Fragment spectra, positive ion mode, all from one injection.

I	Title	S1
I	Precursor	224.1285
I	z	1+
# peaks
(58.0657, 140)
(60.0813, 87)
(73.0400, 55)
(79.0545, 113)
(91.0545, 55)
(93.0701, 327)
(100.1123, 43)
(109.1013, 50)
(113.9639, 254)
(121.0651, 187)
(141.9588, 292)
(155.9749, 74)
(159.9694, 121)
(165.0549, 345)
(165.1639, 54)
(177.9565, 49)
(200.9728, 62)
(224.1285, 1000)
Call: Composition C12H18NO3+; not identified further. It comes off at 4.1 min.
Peaks:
- m/z 224.1285 precursor
- m/z 165.0549 C9H9O3+ (C3H9N lost)
- m/z 121.0651 C8H9O+ (C4H9NO2 lost)
- m/z 109.1013 C8H13+ (C4H5NO3 lost)
- m/z 100.1123 C6H14N+ (C6H4O3 lost)
- m/z 93.0701 C7H9+ (C5H9NO3 lost)
- m/z 91.0545 C7H7+ (C5H11NO3 lost)
- m/z 79.0545 C6H7+ (C6H11NO3 lost)
- m/z 60.0813 C3H10N+ (C9H8O3 lost)
- m/z 58.0657 C3H8N+ (C9H10O3 lost)

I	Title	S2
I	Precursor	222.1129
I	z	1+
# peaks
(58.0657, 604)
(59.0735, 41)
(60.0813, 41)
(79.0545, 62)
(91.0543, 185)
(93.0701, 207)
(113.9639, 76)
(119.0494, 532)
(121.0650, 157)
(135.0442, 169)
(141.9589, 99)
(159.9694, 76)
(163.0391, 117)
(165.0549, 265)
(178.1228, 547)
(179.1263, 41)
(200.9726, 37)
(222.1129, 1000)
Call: Composition C12H16NO3+; not identified further. It comes off at 3.5 min.
Peaks:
- m/z 222.1129 precursor
- m/z 178.1228 C11H16NO+ (CO2 lost)
- m/z 165.0549 C9H9O3+ (C3H7N lost)
- m/z 163.0391 C9H7O3+ (C3H9N lost)
- m/z 135.0442 C8H7O2+ (C4H9NO lost)
- m/z 121.0650 C8H9O+ (C4H7NO2 lost)
- m/z 119.0494 C8H7O+ (C4H9NO2 lost)
- m/z 93.0701 C7H9+ (C5H7NO3 lost)
- m/z 91.0543 C7H7+ (C5H9NO3 lost)
- m/z 79.0545 C6H7+ (C6H9NO3 lost)
- m/z 60.0813 C3H10N+ (C9H6O3 lost)
- m/z 58.0657 C3H8N+ (C9H8O3 lost)

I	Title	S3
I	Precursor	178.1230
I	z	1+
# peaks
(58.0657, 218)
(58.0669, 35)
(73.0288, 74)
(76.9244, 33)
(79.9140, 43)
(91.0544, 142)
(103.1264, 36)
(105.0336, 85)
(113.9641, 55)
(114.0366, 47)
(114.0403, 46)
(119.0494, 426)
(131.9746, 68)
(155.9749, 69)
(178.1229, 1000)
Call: Composition C11H16NO+; not identified further. It comes off at 4.0 min.
Peaks:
- m/z 178.1229 precursor
- m/z 119.0494 C8H7O+ (C3H9N lost)
- m/z 105.0336 C7H5O+ (C4H11N lost)
- m/z 91.0544 C7H7+ (C4H9NO lost)
- m/z 58.0657 C3H8N+ (C8H8O lost)
Possible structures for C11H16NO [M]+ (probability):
- trimethyl(phenacyl)azanium, C[N+](C)(C)CC(=O)c1ccccc1 0.30
- not listed 0.70

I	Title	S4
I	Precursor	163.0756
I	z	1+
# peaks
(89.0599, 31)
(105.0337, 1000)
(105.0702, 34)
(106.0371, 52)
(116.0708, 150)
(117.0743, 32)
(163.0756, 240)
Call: Composition C10H11O2+; not identified further. Possibly formed in the source. It comes off at 4.3 min.
Peaks:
- m/z 163.0756 precursor
- m/z 105.0337 C7H5O+ (C3H6O lost)

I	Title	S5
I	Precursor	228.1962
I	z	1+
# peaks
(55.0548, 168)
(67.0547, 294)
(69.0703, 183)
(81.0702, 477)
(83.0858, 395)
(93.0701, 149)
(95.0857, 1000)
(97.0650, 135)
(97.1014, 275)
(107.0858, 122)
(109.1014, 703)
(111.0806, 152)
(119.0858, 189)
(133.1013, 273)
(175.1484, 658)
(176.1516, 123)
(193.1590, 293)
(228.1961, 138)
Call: Composition C13H26NO2+; not identified further. Likely class: Fatty Acyls. It comes off at 3.9 min.
Peaks:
- m/z 228.1961 precursor
- m/z 193.1590 C13H21O+ (H2O + NH3 lost)
- m/z 175.1484 C13H19+ (2 H2O + NH3 lost)
- m/z 133.1013 C10H13+ (C3H13NO2 lost)
- m/z 119.0858 C9H11+ (C4H15NO2 lost)
- m/z 111.0806 C7H11O+ (C6H15NO lost)
- m/z 109.1014 C8H13+ (C5H13NO2 lost)
- m/z 107.0858 C8H11+ (C5H15NO2 lost)
- m/z 97.1014 C7H13+ (C6H13NO2 lost)
- m/z 97.0650 C6H9O+ (C7H17NO lost)
- m/z 95.0857 C7H11+ (C6H15NO2 lost)
- m/z 93.0701 C7H9+ (C6H17NO2 lost)
- m/z 83.0858 C6H11+ (C7H15NO2 lost)
- m/z 81.0702 C6H9+ (C7H17NO2 lost)
- m/z 69.0703 C5H9+ (C8H17NO2 lost)
- m/z 67.0547 C5H7+ (C8H19NO2 lost)
- m/z 55.0548 C4H7+ (C9H19NO2 lost)

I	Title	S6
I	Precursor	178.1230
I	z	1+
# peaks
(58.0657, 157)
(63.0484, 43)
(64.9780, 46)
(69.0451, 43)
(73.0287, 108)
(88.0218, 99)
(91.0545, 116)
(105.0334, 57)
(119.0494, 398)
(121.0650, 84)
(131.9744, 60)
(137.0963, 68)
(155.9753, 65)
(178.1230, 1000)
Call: Composition C11H16NO+; not identified further. It comes off at 4.2 min.
Peaks:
- m/z 178.1230 precursor
- m/z 137.0963 C9H13O+ (C2H3N lost)
- m/z 121.0650 C8H9O+ (C3H7N lost)
- m/z 119.0494 C8H7O+ (C3H9N lost)
- m/z 105.0334 C7H5O+ (C4H11N lost)
- m/z 91.0545 C7H7+ (C4H9NO lost)
- m/z 58.0657 C3H8N+ (C8H8O lost)
Possible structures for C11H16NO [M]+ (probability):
- trimethyl(phenacyl)azanium, C[N+](C)(C)CC(=O)c1ccccc1 0.22
- (2-formylphenyl)methyl-trimethylazanium, C[N+](C)(C)Cc1ccccc1C=O 0.14
- (3-formylphenyl)methyl-trimethylazanium, C[N+](C)(C)Cc1cccc(C=O)c1 0.10
- (4-formylphenyl)methyl-trimethylazanium, C[N+](C)(C)Cc1ccc(C=O)cc1 0.03
- not listed 0.51

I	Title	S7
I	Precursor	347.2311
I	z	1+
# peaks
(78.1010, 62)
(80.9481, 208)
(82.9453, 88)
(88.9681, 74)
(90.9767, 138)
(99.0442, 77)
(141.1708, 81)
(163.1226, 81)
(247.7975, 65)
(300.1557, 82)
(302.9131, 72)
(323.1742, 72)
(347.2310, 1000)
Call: No confident match or formula. It comes off at 3.5 min.

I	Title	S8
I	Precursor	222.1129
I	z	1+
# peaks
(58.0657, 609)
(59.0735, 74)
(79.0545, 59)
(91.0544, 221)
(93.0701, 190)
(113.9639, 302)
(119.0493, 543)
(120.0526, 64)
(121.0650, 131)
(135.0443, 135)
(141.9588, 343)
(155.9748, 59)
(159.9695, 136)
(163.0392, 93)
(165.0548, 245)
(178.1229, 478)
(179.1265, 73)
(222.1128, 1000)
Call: Composition C12H16NO3+; not identified further. It comes off at 4.2 min.
Peaks:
- m/z 222.1128 precursor
- m/z 178.1229 C11H16NO+ (CO2 lost)
- m/z 165.0548 C9H9O3+ (C3H7N lost)
- m/z 163.0392 C9H7O3+ (C3H9N lost)
- m/z 135.0443 C8H7O2+ (C4H9NO lost)
- m/z 121.0650 C8H9O+ (C4H7NO2 lost)
- m/z 119.0493 C8H7O+ (C4H9NO2 lost)
- m/z 93.0701 C7H9+ (C5H7NO3 lost)
- m/z 91.0544 C7H7+ (C5H9NO3 lost)
- m/z 79.0545 C6H7+ (C6H9NO3 lost)
- m/z 58.0657 C3H8N+ (C9H8O3 lost)

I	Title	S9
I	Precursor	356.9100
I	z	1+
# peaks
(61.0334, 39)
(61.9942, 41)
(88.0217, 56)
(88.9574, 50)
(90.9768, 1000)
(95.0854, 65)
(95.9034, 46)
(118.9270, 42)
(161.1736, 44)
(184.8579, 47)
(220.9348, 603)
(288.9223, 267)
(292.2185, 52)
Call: Not annotated. It comes off at 4.4 min.

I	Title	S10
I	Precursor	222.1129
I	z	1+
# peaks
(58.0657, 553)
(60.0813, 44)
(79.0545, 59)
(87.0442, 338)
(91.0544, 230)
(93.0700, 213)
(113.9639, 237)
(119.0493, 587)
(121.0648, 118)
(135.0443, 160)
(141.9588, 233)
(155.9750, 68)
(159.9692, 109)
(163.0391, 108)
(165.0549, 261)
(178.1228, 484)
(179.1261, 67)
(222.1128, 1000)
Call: Composition C12H16NO3+; not identified further. It comes off at 3.8 min.
Peaks:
- m/z 222.1128 precursor
- m/z 178.1228 C11H16NO+ (CO2 lost)
- m/z 165.0549 C9H9O3+ (C3H7N lost)
- m/z 163.0391 C9H7O3+ (C3H9N lost)
- m/z 135.0443 C8H7O2+ (C4H9NO lost)
- m/z 121.0648 C8H9O+ (C4H7NO2 lost)
- m/z 119.0493 C8H7O+ (C4H9NO2 lost)
- m/z 93.0700 C7H9+ (C5H7NO3 lost)
- m/z 91.0544 C7H7+ (C5H9NO3 lost)
- m/z 87.0442 C4H7O2+ (C8H9NO lost)
- m/z 79.0545 C6H7+ (C6H9NO3 lost)
- m/z 60.0813 C3H10N+ (C9H6O3 lost)
- m/z 58.0657 C3H8N+ (C9H8O3 lost)

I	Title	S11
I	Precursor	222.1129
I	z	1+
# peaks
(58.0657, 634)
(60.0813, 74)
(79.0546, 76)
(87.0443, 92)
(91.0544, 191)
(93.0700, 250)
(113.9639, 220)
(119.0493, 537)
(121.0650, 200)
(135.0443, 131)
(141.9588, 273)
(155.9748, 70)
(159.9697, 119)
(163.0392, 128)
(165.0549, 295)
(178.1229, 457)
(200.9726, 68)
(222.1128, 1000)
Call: Composition C12H16NO3+; not identified further. It comes off at 3.9 min.
Peaks:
- m/z 222.1128 precursor
- m/z 178.1229 C11H16NO+ (CO2 lost)
- m/z 165.0549 C9H9O3+ (C3H7N lost)
- m/z 163.0392 C9H7O3+ (C3H9N lost)
- m/z 135.0443 C8H7O2+ (C4H9NO lost)
- m/z 121.0650 C8H9O+ (C4H7NO2 lost)
- m/z 119.0493 C8H7O+ (C4H9NO2 lost)
- m/z 93.0700 C7H9+ (C5H7NO3 lost)
- m/z 91.0544 C7H7+ (C5H9NO3 lost)
- m/z 87.0443 C4H7O2+ (C8H9NO lost)
- m/z 79.0546 C6H7+ (C6H9NO3 lost)
- m/z 60.0813 C3H10N+ (C9H6O3 lost)
- m/z 58.0657 C3H8N+ (C9H8O3 lost)

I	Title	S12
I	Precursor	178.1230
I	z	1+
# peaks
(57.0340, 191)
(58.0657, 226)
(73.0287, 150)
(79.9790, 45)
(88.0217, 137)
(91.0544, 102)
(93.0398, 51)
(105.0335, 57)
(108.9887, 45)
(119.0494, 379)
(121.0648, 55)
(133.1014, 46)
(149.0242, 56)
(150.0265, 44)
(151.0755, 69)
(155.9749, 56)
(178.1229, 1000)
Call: Composition C11H16NO+; not identified further. It comes off at 4.4 min.
Peaks:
- m/z 178.1229 precursor
- m/z 133.1014 C10H13+ (CH3NO lost)
- m/z 121.0648 C8H9O+ (C3H7N lost)
- m/z 119.0494 C8H7O+ (C3H9N lost)
- m/z 105.0335 C7H5O+ (C4H11N lost)
- m/z 91.0544 C7H7+ (C4H9NO lost)
- m/z 58.0657 C3H8N+ (C8H8O lost)
- m/z 57.0340 C3H5O+ (C8H11N lost)
Possible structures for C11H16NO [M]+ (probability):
- trimethyl(phenacyl)azanium, C[N+](C)(C)CC(=O)c1ccccc1 0.22
- (2-formylphenyl)methyl-trimethylazanium, C[N+](C)(C)Cc1ccccc1C=O 0.14
- (3-formylphenyl)methyl-trimethylazanium, C[N+](C)(C)Cc1cccc(C=O)c1 0.10
- (4-formylphenyl)methyl-trimethylazanium, C[N+](C)(C)Cc1ccc(C=O)cc1 0.03
- not listed 0.51

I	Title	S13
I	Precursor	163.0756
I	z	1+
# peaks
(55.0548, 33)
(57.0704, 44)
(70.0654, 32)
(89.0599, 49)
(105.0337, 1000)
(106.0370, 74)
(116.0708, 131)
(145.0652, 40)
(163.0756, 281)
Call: Composition C10H11O2+; not identified further. Possibly formed in the source. It comes off at 3.6 min.
Peaks:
- m/z 163.0756 precursor
- m/z 105.0337 C7H5O+ (C3H6O lost)

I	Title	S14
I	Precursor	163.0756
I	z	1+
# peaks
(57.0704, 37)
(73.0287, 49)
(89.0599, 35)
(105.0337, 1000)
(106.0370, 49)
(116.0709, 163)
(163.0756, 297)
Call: Composition C10H11O2+; not identified further. It comes off at 3.9 min.
Peaks:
- m/z 163.0756 precursor
- m/z 105.0337 C7H5O+ (C3H6O lost)
- m/z 73.0287 C3H5O2+ (C7H6 lost)
Possible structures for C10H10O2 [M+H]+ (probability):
- Benzoylacetone, CC(=O)CC(=O)c1ccccc1 0.48
- Allyl benzoate, C=CCOC(=O)c1ccccc1 0.10
- not listed 0.42

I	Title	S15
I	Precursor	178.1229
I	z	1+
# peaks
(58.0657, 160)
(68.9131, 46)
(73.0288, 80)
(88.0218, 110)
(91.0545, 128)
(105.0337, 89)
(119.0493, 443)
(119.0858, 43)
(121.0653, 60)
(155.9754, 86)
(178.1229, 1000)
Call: Composition C11H16NO+; not identified further. It comes off at 3.6 min.
Peaks:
- m/z 178.1229 precursor
- m/z 121.0653 C8H9O+ (C3H7N lost)
- m/z 119.0858 C9H11+ (C2H5NO lost)
- m/z 119.0493 C8H7O+ (C3H9N lost)
- m/z 105.0337 C7H5O+ (C4H11N lost)
- m/z 91.0545 C7H7+ (C4H9NO lost)
- m/z 58.0657 C3H8N+ (C8H8O lost)
Possible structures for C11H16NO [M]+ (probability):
- trimethyl(phenacyl)azanium, C[N+](C)(C)CC(=O)c1ccccc1 0.40
- (2-formylphenyl)methyl-trimethylazanium, C[N+](C)(C)Cc1ccccc1C=O 0.14
- (3-formylphenyl)methyl-trimethylazanium, C[N+](C)(C)Cc1cccc(C=O)c1 0.10
- (4-formylphenyl)methyl-trimethylazanium, C[N+](C)(C)Cc1ccc(C=O)cc1 0.03
- not listed 0.33

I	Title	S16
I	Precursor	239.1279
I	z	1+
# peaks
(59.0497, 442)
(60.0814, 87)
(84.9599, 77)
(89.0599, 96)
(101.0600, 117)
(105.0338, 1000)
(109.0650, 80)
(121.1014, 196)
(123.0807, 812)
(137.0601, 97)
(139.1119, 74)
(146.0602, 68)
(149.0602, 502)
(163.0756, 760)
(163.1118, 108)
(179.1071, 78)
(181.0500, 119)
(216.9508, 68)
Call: Ion C13H19O4+, likely [M+H]+ of C13H18O4; structure open. Likely class: Benzene and substituted derivatives. It comes off at 3.5 min.
Peaks:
- m/z 181.0500 C9H9O4+ (C4H10 lost)
- m/z 179.1071 C11H15O2+ (C2H4O2 lost)
- m/z 163.1118 C11H15O+ (C2H4O3 lost)
- m/z 163.0756 C10H11O2+ (C3H8O2 lost)
- m/z 149.0602 C9H9O2+ (C4H10O2 lost)
- m/z 139.1119 C9H15O+ (C4H4O3 lost)
- m/z 137.0601 C8H9O2+ (C5H10O2 lost)
- m/z 123.0807 C8H11O+ (C5H8O3 lost)
- m/z 121.1014 C9H13+ (C4H6O4 lost)
- m/z 109.0650 C7H9O+ (C6H10O3 lost)
- m/z 105.0338 C7H5O+ (C6H14O3 lost)
- m/z 101.0600 C5H9O2+ (C8H10O2 lost)
- m/z 89.0599 C4H9O2+ (C9H10O2 lost)
- m/z 59.0497 C3H7O+ (C10H12O3 lost)
Possible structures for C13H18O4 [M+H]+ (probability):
- 1-(2-hydroxypropoxy)propan-2-yl benzoate, CC(O)COCC(C)OC(=O)c1ccccc1 0.13
- 2-(2-hydroxypropoxy)propyl benzoate, CC(O)COC(C)COC(=O)c1ccccc1 0.04
- 1-(1-hydroxypropan-2-yloxy)propan-2-yl benzoate, CC(CO)OCC(C)OC(=O)c1ccccc1 0.03
- not listed 0.80

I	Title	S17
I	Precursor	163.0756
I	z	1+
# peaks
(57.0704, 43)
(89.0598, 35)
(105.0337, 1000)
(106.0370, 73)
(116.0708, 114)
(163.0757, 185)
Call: Composition C10H11O2+; not identified further. Possibly formed in the source. It comes off at 4.1 min.
Peaks:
- m/z 163.0757 precursor
- m/z 105.0337 C7H5O+ (C3H6O lost)

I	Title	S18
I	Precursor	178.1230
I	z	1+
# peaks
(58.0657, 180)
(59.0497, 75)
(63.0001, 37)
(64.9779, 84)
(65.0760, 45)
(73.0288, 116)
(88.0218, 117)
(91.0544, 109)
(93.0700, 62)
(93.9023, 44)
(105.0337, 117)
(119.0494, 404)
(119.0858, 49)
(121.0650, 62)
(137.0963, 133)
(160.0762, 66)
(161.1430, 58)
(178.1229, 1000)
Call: Composition C11H16NO+; not identified further. It comes off at 3.5 min.
Peaks:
- m/z 178.1229 precursor
- m/z 137.0963 C9H13O+ (C2H3N lost)
- m/z 121.0650 C8H9O+ (C3H7N lost)
- m/z 119.0858 C9H11+ (C2H5NO lost)
- m/z 119.0494 C8H7O+ (C3H9N lost)
- m/z 105.0337 C7H5O+ (C4H11N lost)
- m/z 93.0700 C7H9+ (C4H7NO lost)
- m/z 91.0544 C7H7+ (C4H9NO lost)
- m/z 59.0497 C3H7O+ (C8H9N lost)
- m/z 58.0657 C3H8N+ (C8H8O lost)

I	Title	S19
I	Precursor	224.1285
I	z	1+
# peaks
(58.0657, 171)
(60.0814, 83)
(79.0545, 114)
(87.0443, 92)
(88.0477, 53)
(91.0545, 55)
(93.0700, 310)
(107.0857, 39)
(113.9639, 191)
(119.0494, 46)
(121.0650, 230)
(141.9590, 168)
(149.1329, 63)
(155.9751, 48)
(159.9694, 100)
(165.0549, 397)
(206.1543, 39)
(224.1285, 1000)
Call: Composition C12H18NO3+; not identified further. It comes off at 3.7 min.
Peaks:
- m/z 224.1285 precursor
- m/z 165.0549 C9H9O3+ (C3H9N lost)
- m/z 149.1329 C11H17+ (CHNO3 lost)
- m/z 121.0650 C8H9O+ (C4H9NO2 lost)
- m/z 119.0494 C8H7O+ (C4H11NO2 lost)
- m/z 107.0857 C8H11+ (C4H7NO3 lost)
- m/z 93.0700 C7H9+ (C5H9NO3 lost)
- m/z 91.0545 C7H7+ (C5H11NO3 lost)
- m/z 87.0443 C4H7O2+ (C8H11NO lost)
- m/z 79.0545 C6H7+ (C6H11NO3 lost)
- m/z 60.0814 C3H10N+ (C9H8O3 lost)
- m/z 58.0657 C3H8N+ (C9H10O3 lost)

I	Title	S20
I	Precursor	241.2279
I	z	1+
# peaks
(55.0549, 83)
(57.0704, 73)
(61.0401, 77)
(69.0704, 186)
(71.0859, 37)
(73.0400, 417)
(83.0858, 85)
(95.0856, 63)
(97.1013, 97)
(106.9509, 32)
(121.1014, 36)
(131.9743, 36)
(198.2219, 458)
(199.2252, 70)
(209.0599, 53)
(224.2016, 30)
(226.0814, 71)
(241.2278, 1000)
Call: Composition C14H29N2O+; not identified further. It comes off at 4.4 min.
Peaks:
- m/z 241.2278 precursor
- m/z 224.2016 C14H26NO+ (NH3 lost)
- m/z 198.2219 C13H28N+ (HNCO lost)
- m/z 121.1014 C9H13+ (C5H16N2O lost)
- m/z 97.1013 C7H13+ (C7H16N2O lost)
- m/z 95.0856 C7H11+ (C7H18N2O lost)
- m/z 83.0858 C6H11+ (C8H18N2O lost)
- m/z 73.0400 C2H5N2O+ (C12H24 lost)
- m/z 71.0859 C5H11+ (C9H18N2O lost)
- m/z 69.0704 C5H9+ (C9H20N2O lost)
- m/z 57.0704 C4H9+ (C10H20N2O lost)
- m/z 55.0549 C4H7+ (C10H22N2O lost)

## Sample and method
Acquired on: Q Exactive
Run type: blank
Method: C18 positive mode DDA Q Exactive
Project: Maternal Infant Mouse Antibiotics
Keywords: antibiotics, milk
